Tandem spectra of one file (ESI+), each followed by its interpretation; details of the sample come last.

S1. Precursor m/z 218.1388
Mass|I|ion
95.0860|4.3|C7H11+
99.0445|26.7|C5H7O2+
123.0806|7.5|
125.0599|5.9|C7H9O2+ (loss of C3H11NO2)
127.0755|6.5|C7H11O2+ (loss of C3H9NO2)
137.0961|5.0|C9H13O+ (loss of CH7NO3)
141.0908|5.4|C8H13O2+ (loss of C2H7NO2)
155.1066|14.6|C9H15O2+ (loss of CH5NO2)
165.0910|23.6|C10H13O2+ (loss of 2 H2O + NH3)
183.1015|100.0|C10H15O3+ (loss of H2O + NH3)
184.1049|12.4|
194.9436|11.1|
Call: Ion C10H20NO4+, likely [M+NH4]+ of C10H16O4; structure open. Retention time: 1.4 min.
Structure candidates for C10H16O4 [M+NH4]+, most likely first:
6,9-dioxo-decanoic acid, CC(=O)CCC(=O)CCCCC(=O)O (0.18)
other (0.82)

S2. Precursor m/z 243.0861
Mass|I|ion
81.0704|12.7|C6H9+
95.0496|26.2|C6H7O+
102.0917|38.4|
109.0652|15.3|C7H9O+
123.0442|21.1|C7H7O2+
123.1168|12.8|
137.0597|16.8|C8H9O2+
140.0467|54.0|C7H8O3+•
155.0702|100.0|C8H11O3+ (loss of C3H4O3)
165.0545|25.3|C9H9O3+ (loss of C2H6O3)
179.0701|15.0|C10H11O3+ (loss of CH2O2 + H2O)
181.0495|65.2|C9H9O4+ (loss of C2H6O2)
193.0494|28.3|C10H9O4+ (loss of CH6O2)
193.1385|24.0|
195.0654|13.8|C10H11O4+ (loss of CH4O2)
207.0648|29.3|C11H11O4+ (loss of 2 H2O)
225.0759|23.1|C11H13O5+ (loss of H2O)
243.0896|15.8|
Call: Ion C11H15O6+, likely [M+H]+ of C11H14O6; structure open. Likely class: Organooxygen compounds. Retention time: 1.4 min.
Structure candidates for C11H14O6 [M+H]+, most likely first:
2,3-dihydroxy-1-(4-hydroxy-3,5-dimethoxyphenyl)propan-1-one, COc1cc(C(=O)C(O)CO)cc(OC)c1O (0.48)
methyl 2-hydroxy-2-(4-hydroxy-3,5-dimethoxyphenyl)acetate, COC(=O)C(O)c1cc(OC)c(O)c(OC)c1 (0.04)
other (0.48)

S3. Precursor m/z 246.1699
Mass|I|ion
81.0711|11.7|
85.0289|100.0|C4H5O2+
85.0652|21.1|C5H9O+
86.0975|10.0|C5H12N+
109.0661|12.9|
124.0869|39.5|
125.0610|9.3|
139.0405|10.5|
149.0982|8.8|
163.0276|35.0|
165.0912|20.3|C10H13O2+ (loss of C2H11NO2)
167.1066|33.1|C10H15O2+ (loss of C2H9NO2)
181.0405|10.7|
183.1012|48.0|C10H15O3+ (loss of C2H9NO)
187.0963|21.1|C9H15O4+ (loss of C3H9N)
211.0989|9.9|
219.0532|18.9|
246.1696|72.0|C12H24NO4+ (precursor)
Call: The ion is C12H24NO4+. Retention time: 1.4 min.

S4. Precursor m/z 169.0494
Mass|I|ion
79.0548|9.3|C6H7+ (loss of C2H2O4)
81.0704|20.5|C6H9+ (loss of C2O4)
93.0703|12.0|
95.0495|9.4|C6H7O+ (loss of C2H2O3)
95.0859|22.0|
105.0702|10.1|
107.0859|13.5|
109.0287|32.9|C6H5O2+ (loss of C2H4O2)
109.0651|49.4|
111.0443|26.2|C6H7O2+ (loss of C2H2O2)
123.0806|44.9|
126.0312|19.1|C6H6O3+•
141.0545|100.0|C7H9O3+ (loss of CO)
142.0579|9.3|
151.0753|21.8|
152.1071|12.7|
155.0340|11.0|C7H7O4+ (loss of CH2)
169.0493|57.9|C8H9O4+ (precursor)
Call: Ion C8H9O4+, likely [M+H]+ of C8H8O4; structure open. Retention time: 1.4 min.
Structure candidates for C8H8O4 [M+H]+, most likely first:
2,6-Dimethoxyquinone, COC1=CC(=O)C=C(OC)C1=O (0.18)
2,5-Dimethoxy-1,4-benzoquinone, COC1=CC(=O)C(OC)=CC1=O (0.14)
4,5-dimethoxycyclohexa-3,5-diene-1,2-dione, COC1=CC(=O)C(=O)C=C1OC (0.05)
3,5-dimethoxycyclohexa-3,5-diene-1,2-dione, COC1=CC(=O)C(=O)C(OC)=C1 (0.04)
other (0.59)

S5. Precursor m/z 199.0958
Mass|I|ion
93.0704|23.8|C7H9+
95.0496|48.5|C6H7O+
95.0859|12.2|C7H11+
97.0652|15.4|C6H9O+
99.0444|40.3|C5H7O2+
102.0917|28.5|
111.0806|13.7|C7H11O+ (loss of C3H4O3)
121.0650|20.9|C8H9O+ (loss of C2H6O3)
135.0805|19.9|
139.0753|15.2|C8H11O2+ (loss of C2H4O2)
140.0467|27.0|C7H8O3+•
141.0910|13.0|C8H13O2+ (loss of C2H2O2)
153.0908|14.6|C9H13O2+ (loss of CH2O2)
163.0754|14.7|C10H11O2+ (loss of 2 H2O)
181.0857|100.0|C10H13O3+ (loss of H2O)
182.0898|12.8|
183.1015|20.6|
199.0943|18.3|
Call: The ion is C10H15O4+. Retention time: 1.4 min.

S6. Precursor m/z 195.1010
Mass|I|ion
89.0602|29.3|
93.0702|19.7|C7H9+
95.0496|21.8|C6H7O+
99.0445|17.9|C5H7O2+ (loss of C6H8O)
107.0494|16.9|C7H7O+ (loss of C4H8O2)
107.0858|42.7|C8H11+ (loss of C3H4O3)
109.0651|24.8|C7H9O+ (loss of C4H6O2)
121.1012|16.5|
131.0854|18.4|C10H11+ (loss of CH2O2 + H2O)
135.0443|29.4|C8H7O2+ (loss of C3H8O)
135.0804|49.6|
137.0598|28.0|C8H9O2+ (loss of C3H6O)
149.0961|41.0|C10H13O+ (loss of CH2O2)
151.0390|34.3|C8H7O3+ (loss of C3H8)
151.0752|20.0|C9H11O2+ (loss of C2H4O)
177.0907|33.2|C11H13O2+ (loss of H2O)
179.0701|14.8|C10H11O3+ (loss of CH4)
195.1014|100.0|C11H15O3+ (precursor)
Call: The ion is C11H15O3+. Retention time: 1.4 min.

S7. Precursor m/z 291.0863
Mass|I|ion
123.0442|50.1|C7H7O2+
124.0474|4.4|
139.0389|100.0|C7H7O3+
140.0422|9.4|
147.0439|17.9|C9H7O2+
161.0595|4.7|C10H9O2+
165.0545|16.0|C9H9O3+
207.0650|9.6|C11H11O4+ (loss of C4H4O2)
291.0860|5.7|C15H15O6+ (precursor)
Call: epicatechin, C15H14O6, [M+H]+, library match (level 2). SMILES Oc1cc(O)c2c(c1)OC(c1ccc(O)c(O)c1)C(O)C2 Could also be 3`,4,4`,5,7-Pentahydroxyflavan (Oc1cc(O)c2c(c1)OC(c1ccc(O)c(O)c1)CC2O). Retention time: 1.4 min.

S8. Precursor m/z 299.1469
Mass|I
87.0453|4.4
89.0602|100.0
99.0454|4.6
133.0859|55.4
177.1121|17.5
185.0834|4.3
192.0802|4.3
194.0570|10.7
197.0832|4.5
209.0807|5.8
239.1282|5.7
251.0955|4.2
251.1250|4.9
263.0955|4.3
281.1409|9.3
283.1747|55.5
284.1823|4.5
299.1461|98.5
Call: No annotation. Retention time: 1.4 min.

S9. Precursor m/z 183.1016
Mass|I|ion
81.0704|12.5|C6H9+
93.0703|26.6|C7H9+ (loss of C3H6O3)
95.0859|28.0|C7H11+ (loss of C3H4O3)
97.0652|32.1|C6H9O+ (loss of C4H6O2)
99.0444|46.4|C5H7O2+ (loss of C5H8O)
109.1014|13.1|C8H13+ (loss of C2H2O3)
113.9639|20.3|
119.0856|15.1|C9H11+ (loss of CH2O2 + H2O)
123.0805|54.9|
125.0598|100.0|C7H9O2+ (loss of C3H6O)
131.9743|10.2|
137.0960|40.7|C9H13O+ (loss of CH2O2)
147.0803|20.2|C10H11O+ (loss of 2 H2O)
153.0545|74.4|C8H9O3+ (loss of C2H6)
154.0623|21.1|C8H10O3+•
155.1064|18.6|C9H15O2+ (loss of CO)
165.0909|65.5|C10H13O2+ (loss of H2O)
183.1013|38.4|C10H15O3+ (precursor)
Call: The ion is C10H15O3+. Retention time: 1.5 min.

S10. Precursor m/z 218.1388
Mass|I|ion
95.0861|4.2|C7H11+
99.0444|29.8|C5H7O2+
123.0804|6.8|
125.0599|4.3|C7H9O2+ (loss of C3H11NO2)
127.0754|7.1|C7H11O2+ (loss of C3H9NO2)
137.0961|6.5|C9H13O+ (loss of CH7NO3)
141.0909|5.9|C8H13O2+ (loss of C2H7NO2)
144.0806|11.6|
145.0844|4.3|
147.0802|4.5|C10H11O+ (loss of H9NO3)
155.1064|15.8|C9H15O2+ (loss of CH5NO2)
165.0909|23.5|C10H13O2+ (loss of 2 H2O + NH3)
183.1015|100.0|C10H15O3+ (loss of H2O + NH3)
184.1048|13.6|
194.9438|8.6|
Call: Ion C10H20NO4+, likely [M+NH4]+ of C10H16O4; structure open. Retention time: 1.5 min.
Structure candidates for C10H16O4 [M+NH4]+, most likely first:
6,9-dioxo-decanoic acid, CC(=O)CCC(=O)CCCCC(=O)O (0.18)
other (0.82)

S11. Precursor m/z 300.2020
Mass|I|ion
89.0602|100.0|C4H9O2+
90.0635|6.2|
133.0859|66.8|C6H13O3+
134.0908|4.5|
139.0387|5.5|C7H7O3+
177.1120|19.6|
283.1748|46.2|C12H27O7+ (loss of NH3)
284.1781|9.1|
Call: [M+NH4]+ of C12H26O7: Hexaethylene glycol, OCCOCCOCCOCCOCCOCCO. Likely class: Organooxygen compounds. Retention time: 1.5 min.
Structure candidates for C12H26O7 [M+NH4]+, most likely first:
Hexaethylene glycol, OCCOCCOCCOCCOCCOCCO (0.92)
other (0.08)

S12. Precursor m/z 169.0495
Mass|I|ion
81.0340|6.6|C5H5O+ (loss of C3H4O3)
81.0704|12.4|C6H9+ (loss of C2O4)
95.0495|4.9|C6H7O+ (loss of C2H2O3)
95.0859|14.2|
105.0702|5.5|
109.0287|32.4|C6H5O2+ (loss of C2H4O2)
109.0650|24.7|
111.0443|13.8|C6H7O2+ (loss of C2H2O2)
123.0805|26.8|
124.0757|6.3|
125.0598|5.2|C7H9O2+ (loss of CO2)
126.0312|19.0|C6H6O3+•
141.0545|100.0|C7H9O3+ (loss of CO)
142.0579|8.7|
151.0752|11.4|
154.0259|5.6|
155.0337|7.6|C7H7O4+ (loss of CH2)
169.0494|62.8|C8H9O4+ (precursor)
Call: The ion is C8H9O4+. Retention time: 1.5 min.

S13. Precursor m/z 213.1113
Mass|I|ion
93.0703|15.7|C7H9+
95.0496|15.9|C6H7O+
95.0860|15.1|C7H11+
99.0444|12.2|C5H7O2+
107.0495|39.4|C7H7O+
107.0858|18.3|C8H11+
109.0652|17.2|C7H9O+
111.0807|12.0|C7H11O+
116.9665|11.7|
135.0804|41.4|
149.0961|16.5|C10H13O+ (loss of CH2O2 + H2O)
153.0910|36.2|C9H13O2+ (loss of C2H4O2)
155.0702|16.4|C8H11O3+ (loss of C3H6O)
163.0750|33.9|C10H11O2+ (loss of CH6O2)
167.0701|100.0|C9H11O3+ (loss of C2H6O)
169.0863|11.9|C9H13O3+ (loss of C2H4O)
195.1012|38.5|C11H15O3+ (loss of H2O)
213.1100|41.1|C11H17O4+ (precursor)
Call: Ion C11H17O4+, likely [M+H]+ of C11H16O4; structure open. Retention time: 1.5 min.
Structure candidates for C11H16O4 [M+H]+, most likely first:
4-(3-hydroxypropyl)-2,6-dimethoxyphenol, COc1cc(CCCO)cc(OC)c1O (0.38)
other (0.62)

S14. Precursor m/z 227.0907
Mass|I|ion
95.0496|21.4|C6H7O+
99.0445|20.1|C5H7O2+
107.0857|17.5|C8H11+
109.0651|31.7|C7H9O+
109.1014|20.6|C8H13+
123.0806|31.6|
125.0600|22.1|C7H9O2+
125.0962|25.5|
139.0751|18.8|C8H11O2+ (loss of C3H4O3)
149.0962|24.3|C10H13O+ (loss of CH2O4)
151.0753|26.3|C9H11O2+ (loss of C2H4O3)
165.0909|26.0|C10H13O2+ (loss of CH2O3)
167.0701|100.0|C9H11O3+ (loss of C2H4O2)
178.0623|43.8|C10H10O3+•
181.0856|21.7|C10H13O3+ (loss of CH2O2)
183.1040|20.0|
209.0805|39.7|C11H13O4+ (loss of H2O)
227.0902|60.8|C11H15O5+ (precursor)
Call: The ion is C11H15O5+. Retention time: 1.5 min.

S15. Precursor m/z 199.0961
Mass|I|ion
93.0703|28.4|C7H9+
95.0495|28.7|C6H7O+
95.0859|14.8|C7H11+
97.0652|17.1|C6H9O+
99.0444|57.2|C5H7O2+
111.0807|11.8|C7H11O+ (loss of C3H4O3)
121.0649|25.1|C8H9O+ (loss of C2H6O3)
123.0805|15.6|
137.0959|11.2|C9H13O+ (loss of CH2O3)
139.0753|17.0|C8H11O2+ (loss of C2H4O2)
140.0467|22.9|C7H8O3+•
141.0908|14.0|C8H13O2+ (loss of C2H2O2)
155.1065|16.4|C9H15O2+ (loss of CO2)
165.0907|18.3|
166.0624|11.5|C9H10O3+•
181.0857|100.0|C10H13O3+ (loss of H2O)
182.0895|15.3|
183.1015|33.1|
Call: The ion is C10H15O4+. Retention time: 1.5 min.

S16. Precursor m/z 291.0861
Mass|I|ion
123.0442|49.8|C7H7O2+
124.0474|4.7|
139.0389|100.0|C7H7O3+
140.0422|9.0|
147.0440|17.4|C9H7O2+
161.0596|4.4|C10H9O2+
165.0546|16.0|C9H9O3+
207.0651|9.9|C11H11O4+ (loss of C4H4O2)
291.0861|5.2|C15H15O6+ (precursor)
Call: C15H14O6, seen as [M+H]+. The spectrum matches epicatechin, Oc1cc(O)c2c(c1)OC(c1ccc(O)c(O)c1)C(O)C2 (MSI level 2). Ambiguous: 3`,4,4`,5,7-Pentahydroxyflavan (Oc1cc(O)c2c(c1)OC(c1ccc(O)c(O)c1)CC2O) fits too. Retention time: 1.5 min.

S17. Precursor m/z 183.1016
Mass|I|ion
81.0704|12.6|C6H9+
93.0703|27.6|C7H9+ (loss of C3H6O3)
95.0859|30.3|C7H11+ (loss of C3H4O3)
97.0651|32.0|C6H9O+ (loss of C4H6O2)
99.0444|54.1|C5H7O2+ (loss of C5H8O)
109.1014|15.5|C8H13+ (loss of C2H2O3)
113.9639|10.5|
119.0856|17.4|C9H11+ (loss of CH2O2 + H2O)
123.0805|52.7|
125.0597|100.0|C7H9O2+ (loss of C3H6O)
127.0753|10.3|C7H11O2+ (loss of C3H4O)
137.0960|49.0|C9H13O+ (loss of CH2O2)
147.0803|22.3|C10H11O+ (loss of 2 H2O)
153.0545|55.1|C8H9O3+ (loss of C2H6)
154.0623|14.4|C8H10O3+•
155.1064|23.1|C9H15O2+ (loss of CO)
165.0909|72.1|C10H13O2+ (loss of H2O)
183.1014|43.5|C10H15O3+ (precursor)
Call: The ion is C10H15O3+. Retention time: 1.5 min.

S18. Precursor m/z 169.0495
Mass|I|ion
79.0547|9.7|C6H7+ (loss of C2H2O4)
81.0340|6.7|C5H5O+ (loss of C3H4O3)
81.0704|16.3|C6H9+ (loss of C2O4)
95.0859|27.3|
97.0652|6.5|C6H9O+ (loss of C2O3)
105.0702|9.2|
107.0857|6.7|
109.0287|33.7|C6H5O2+ (loss of C2H4O2)
109.0650|24.3|
111.0443|14.0|C6H7O2+ (loss of C2H2O2)
123.0805|43.7|
125.0597|8.0|C7H9O2+ (loss of CO2)
126.0312|18.8|C6H6O3+•
141.0545|100.0|C7H9O3+ (loss of CO)
142.0578|8.6|
151.0753|14.4|
155.0338|8.5|C7H7O4+ (loss of CH2)
169.0494|60.5|C8H9O4+ (precursor)
Call: Ion C8H9O4+, likely [M+H]+ of C8H8O4; structure open. Retention time: 1.6 min.
Structure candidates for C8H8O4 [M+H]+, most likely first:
2,6-Dimethoxyquinone, COC1=CC(=O)C=C(OC)C1=O (0.18)
2,5-Dimethoxy-1,4-benzoquinone, COC1=CC(=O)C(OC)=CC1=O (0.14)
4,5-dimethoxycyclohexa-3,5-diene-1,2-dione, COC1=CC(=O)C(=O)C=C1OC (0.05)
3,5-dimethoxycyclohexa-3,5-diene-1,2-dione, COC1=CC(=O)C(=O)C(OC)=C1 (0.04)
other (0.59)

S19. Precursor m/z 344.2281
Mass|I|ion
87.0446|6.6|C4H7O2+
89.0602|100.0|C4H9O2+
90.0636|4.5|
123.0441|10.2|C7H7O2+
133.0859|71.6|C6H13O3+
134.0892|6.0|
163.0387|4.4|
165.0545|7.4|C9H9O3+
177.1120|19.6|C8H17O4+
181.0494|9.4|
182.0528|11.2|
193.0495|12.9|
310.1758|7.7|
327.2010|34.3|C14H31O8+ (loss of NH3)
328.2052|7.4|
Call: [M+NH4]+ of C14H30O8: heptaethylene glycol, OCCOCCOCCOCCOCCOCCOCCO. Likely class: Organooxygen compounds. Retention time: 1.6 min.
Structure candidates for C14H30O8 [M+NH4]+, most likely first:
heptaethylene glycol, OCCOCCOCCOCCOCCOCCOCCO (0.93)
other (0.07)

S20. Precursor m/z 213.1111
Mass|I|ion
81.0704|11.4|C6H9+
93.0703|11.9|C7H9+
95.0496|13.0|C6H7O+
95.0860|12.2|C7H11+
99.0445|12.2|C5H7O2+
107.0494|38.3|C7H7O+
107.0858|15.1|C8H11+
109.0650|14.2|C7H9O+
135.0804|35.8|
153.0909|22.5|C9H13O2+ (loss of C2H4O2)
154.1225|14.5|
155.0703|13.4|C8H11O3+ (loss of C3H6O)
163.0751|33.3|C10H11O2+ (loss of CH6O2)
167.0701|100.0|C9H11O3+ (loss of C2H6O)
168.0734|11.3|
177.0908|12.2|C11H13O2+ (loss of 2 H2O)
195.1012|32.1|C11H15O3+ (loss of H2O)
213.1097|34.0|
Call: Ion C11H17O4+, likely [M+H]+ of C11H16O4; structure open. Likely class: Phenols. Retention time: 1.6 min.
Structure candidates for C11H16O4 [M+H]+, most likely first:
4-(3-hydroxypropyl)-2,6-dimethoxyphenol, COc1cc(CCCO)cc(OC)c1O (0.38)
other (0.62)

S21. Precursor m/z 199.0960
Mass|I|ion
93.0703|28.0|C7H9+
95.0495|82.5|C6H7O+
95.0860|24.5|C7H11+
97.0652|30.9|C6H9O+
99.0444|68.8|C5H7O2+
111.0807|25.9|C7H11O+ (loss of C3H4O3)
123.0442|22.5|C7H7O2+ (loss of C3H8O2)
123.0806|21.8|
135.0803|29.2|
139.0753|26.7|C8H11O2+ (loss of C2H4O2)
140.0467|100.0|C7H8O3+•
140.1069|20.2|
153.0909|20.7|C9H13O2+ (loss of CH2O2)
155.0700|24.3|C8H11O3+ (loss of C2H4O)
163.0753|25.6|C10H11O2+ (loss of 2 H2O)
165.0909|19.6|
181.0857|63.8|C10H13O3+ (loss of H2O)
183.1015|40.8|
Call: The ion is C10H15O4+. Retention time: 1.6 min.

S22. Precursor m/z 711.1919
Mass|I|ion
123.0442|35.9|C7H7O2+
127.0391|100.0|C6H7O3+
135.0441|25.1|C8H7O2+
139.0388|79.8|C7H7O3+
151.0392|20.0|C8H7O3+
163.0388|49.5|C9H7O3+
165.0567|11.9|
233.1530|10.8|C15H21O2+
247.0601|44.1|C13H11O5+
259.0595|19.5|C14H11O5+
271.0594|33.7|C15H11O5+
275.0544|27.0|C14H11O6+
287.0546|31.9|C15H11O6+
289.0706|28.2|C15H13O6+
291.0858|35.5|C15H15O6+
301.0756|16.6|C9H17O11+
409.0910|28.9|C22H17O8+
427.1013|20.7|C22H19O9+
Call: Ion C35H35O16+, likely [M+H]+ of C35H34O16; structure open. Likely class: Flavonoids. Retention time: 1.6 min.
Structure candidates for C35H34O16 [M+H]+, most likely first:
Oc1cc(O)c2c(c1)OC(c1ccc(O)c(O)c1)C(OC1OCC(O)C(O)C1O)C2c1c(O)cc(O)c2c1OC(c1ccc(O)c(O)c1)C(O)C2 (in silico) (0.16)
Oc1cc(O)c2c(c1)OC(c1ccc(O)c(O)c1)C(O)C2c1c(OC2OCC(O)C(O)C2O)cc(O)c2c1OC(c1ccc(O)c(O)c1)C(O)C2 (0.06)
other (0.78)

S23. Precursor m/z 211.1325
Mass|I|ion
93.0703|16.1|C7H9+
95.0495|32.8|C6H7O+
95.0859|10.5|C7H11+
99.0444|100.0|C5H7O2+
107.0495|17.0|C7H7O+
107.0858|12.2|C8H11+
109.0650|29.1|C7H9O+
111.0808|8.6|C7H11O+
123.0805|8.3|
133.1012|15.1|C10H13+ (loss of C2H6O3)
135.0804|45.8|
149.0597|11.1|C9H9O2+ (loss of C3H10O)
151.1116|13.4|C10H15O+ (loss of C2H4O2)
153.0909|28.9|C9H13O2+ (loss of C3H6O)
163.0752|15.0|C10H11O2+ (loss of C2H8O)
167.0701|41.7|C9H11O3+ (loss of C3H8)
169.1221|29.2|C10H17O2+ (loss of C2H2O)
195.1013|17.7|C11H15O3+ (loss of CH4)
Call: The ion is C12H19O3+. Retention time: 1.7 min.

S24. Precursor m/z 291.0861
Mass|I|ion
123.0441|50.2|C7H7O2+
124.0474|4.6|
139.0388|100.0|C7H7O3+
140.0421|9.1|
147.0439|17.7|C9H7O2+
161.0595|4.6|C10H9O2+
165.0544|16.8|C9H9O3+
207.0649|9.4|C11H11O4+ (loss of C4H4O2)
291.0858|5.4|C15H15O6+ (precursor)
Call: [M+H]+, C15H14O6, Oc1cc(O)c2c(c1)OC(c1ccc(O)c(O)c1)C(O)C2, epicatechin [level 2] The spectrum does not separate it from 3`,4,4`,5,7-Pentahydroxyflavan (Oc1cc(O)c2c(c1)OC(c1ccc(O)c(O)c1)CC2O). Compound class: Phenylpropanoids and polyketides > Flavonoids. Retention time: 1.7 min.

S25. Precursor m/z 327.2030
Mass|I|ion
87.0447|4.1|C4H7O2+
89.0602|100.0|C4H9O2+
90.0644|4.4|
107.0494|4.3|C7H7O+
133.0859|58.9|C6H13O3+
134.0897|4.6|
139.0389|5.0|C7H7O3+
177.1122|11.6|C8H17O4+
197.0810|6.0|
209.0806|4.9|
211.0756|6.3|
221.0806|4.7|
251.0911|4.7|
Call: [M+H]+ of C14H30O8: heptaethylene glycol, OCCOCCOCCOCCOCCOCCOCCO. Likely class: Organooxygen compounds. Retention time: 1.8 min.
Structure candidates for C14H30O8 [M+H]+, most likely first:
heptaethylene glycol, OCCOCCOCCOCCOCCOCCOCCO (0.91)
other (0.09)

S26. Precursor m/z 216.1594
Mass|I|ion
86.0605|40.7|C4H8NO+
87.0445|29.8|C4H7O2+
95.0859|9.9|C7H11+
97.0651|7.6|C6H9O+
98.0605|8.4|C5H8NO+
99.0444|11.9|C5H7O2+
111.0807|9.0|C7H11O+
130.1227|16.3|C7H16NO+ (loss of C4H6O2)
139.0752|8.0|C8H11O2+ (loss of C3H11NO)
143.0702|14.2|C7H11O3+ (loss of C4H11N)
144.0809|9.1|
153.0908|6.6|C9H13O2+ (loss of C2H9NO)
181.0852|17.0|
183.1015|11.4|
198.1487|100.0|C11H20NO2+ (loss of H2O)
199.0957|10.4|
199.1520|14.6|
216.1591|31.3|C11H22NO3+ (precursor)
Call: Ion C11H22NO3+, likely [M+H]+ of C11H21NO3; structure open. Retention time: 1.8 min.

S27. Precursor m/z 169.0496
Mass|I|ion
79.0548|9.5|C6H7+ (loss of C2H2O4)
81.0704|18.2|C6H9+ (loss of C2O4)
95.0859|30.7|
99.0444|20.0|C5H7O2+ (loss of C3H2O2)
105.0702|12.1|
107.0858|9.9|
109.0287|30.7|C6H5O2+ (loss of C2H4O2)
109.0651|22.9|
111.0443|30.6|C6H7O2+ (loss of C2H2O2)
123.0805|46.5|
125.0598|15.6|C7H9O2+ (loss of CO2)
126.0312|18.7|C6H6O3+•
141.0545|100.0|C7H9O3+ (loss of CO)
141.0908|12.8|
142.0578|9.7|
151.0752|16.6|
155.0337|12.3|C7H7O4+ (loss of CH2)
169.0494|77.6|C8H9O4+ (precursor)
Call: Ion C8H9O4+, likely [M+H]+ of C8H8O4; structure open. Retention time: 1.8 min.
Structure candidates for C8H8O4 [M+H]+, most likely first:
2,6-Dimethoxyquinone, COC1=CC(=O)C=C(OC)C1=O (0.18)
2,5-Dimethoxy-1,4-benzoquinone, COC1=CC(=O)C(OC)=CC1=O (0.14)
4,5-dimethoxycyclohexa-3,5-diene-1,2-dione, COC1=CC(=O)C(=O)C=C1OC (0.05)
3,5-dimethoxycyclohexa-3,5-diene-1,2-dione, COC1=CC(=O)C(=O)C(OC)=C1 (0.04)
other (0.59)

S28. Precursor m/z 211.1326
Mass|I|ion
93.0703|9.0|C7H9+
95.0496|33.4|C6H7O+
95.0859|5.2|C7H11+
99.0444|100.0|C5H7O2+
100.0477|6.7|
107.0494|19.5|C7H7O+
107.0857|4.6|C8H11+
109.0650|24.4|C7H9O+
133.1011|8.3|C10H13+ (loss of C2H6O3)
135.0804|28.6|
151.1116|10.9|C10H15O+ (loss of C2H4O2)
153.0909|15.6|C9H13O2+ (loss of C3H6O)
163.0752|19.0|C10H11O2+ (loss of C2H8O)
167.0702|56.2|C9H11O3+ (loss of C3H8)
169.1221|28.3|C10H17O2+ (loss of C2H2O)
175.1116|4.3|C12H15O+ (loss of 2 H2O)
195.1012|14.1|C11H15O3+ (loss of CH4)
211.1321|6.5|C12H19O3+ (precursor)
Call: The ion is C12H19O3+. Retention time: 1.8 min.

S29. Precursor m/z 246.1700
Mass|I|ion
85.0289|29.9|C4H5O2+
86.0969|73.7|
95.0496|86.0|C6H7O+
95.0860|21.2|C7H11+
99.0444|100.0|C5H7O2+
109.0651|38.9|C7H9O+
123.0805|16.6|
124.0871|46.6|
132.0291|18.7|
135.0805|38.0|
151.1117|33.0|C10H15O+ (loss of C2H9NO3)
153.0909|80.7|C9H13O2+ (loss of C3H11NO2)
169.1222|44.8|C10H17O2+ (loss of C2H7NO2)
183.0335|19.1|
193.1250|30.1|
211.0961|19.1|
211.1325|78.0|C12H19O3+ (loss of H2O + NH3)
212.1368|16.7|
Call: The ion is C12H24NO4+. Retention time: 1.8 min.

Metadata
Source given for the study: environmental samples
Mass spectrometer: Q-Exactive
Preparation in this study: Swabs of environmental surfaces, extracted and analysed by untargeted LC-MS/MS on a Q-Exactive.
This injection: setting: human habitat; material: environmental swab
Project: MS Human Habitat Group 2
MassIVE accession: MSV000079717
